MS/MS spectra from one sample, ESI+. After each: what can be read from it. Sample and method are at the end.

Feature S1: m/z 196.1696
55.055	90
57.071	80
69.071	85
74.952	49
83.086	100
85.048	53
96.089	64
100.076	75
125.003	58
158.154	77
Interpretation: Ion formula C12H22NO+; adduct and structure open. Confidence 1.00. Observed at 1263 s.
Annotated peaks: 55.055 C4H7+ loss of C8H15NO; 57.071 C4H9+ loss of C8H13NO; 69.071 C5H9+ loss of C7H13NO; 83.086 C6H11+ loss of C6H11NO; 100.076 C5H10NO+ loss of C7H12; 158.154 C9H20NO+ loss of C3H2

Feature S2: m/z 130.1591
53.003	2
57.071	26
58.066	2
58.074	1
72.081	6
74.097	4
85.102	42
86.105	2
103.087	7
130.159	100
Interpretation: Ion formula C8H20N+; adduct and structure open. Class: Organonitrogen compounds. Confidence 0.97. Observed at 1262 s.
Annotated peaks: 57.071 C4H9+ loss of C4H11N; 58.066 C3H8N+ loss of C5H12; 72.081 C4H10N+ loss of C4H10; 74.097 C4H12N+ loss of C4H8; 85.102 C6H13+ loss of C2H7N; 130.159 precursor

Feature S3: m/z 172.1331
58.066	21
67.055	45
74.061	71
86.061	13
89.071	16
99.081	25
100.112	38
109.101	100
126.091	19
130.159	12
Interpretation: Ion formula C9H18NO2+; adduct and structure open. Confidence 1.00. Observed at 1263 s.
Annotated peaks: 67.055 C5H7+ loss of C4H11NO2; 99.081 C6H11O+ loss of C3H7NO; 109.101 C8H13+ loss of CH5NO2

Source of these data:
Source given for the study: Water
Sample metadata: material: river water passive sampler extract; method: in-house method, reversed-phase LC-HRMS
MassIVE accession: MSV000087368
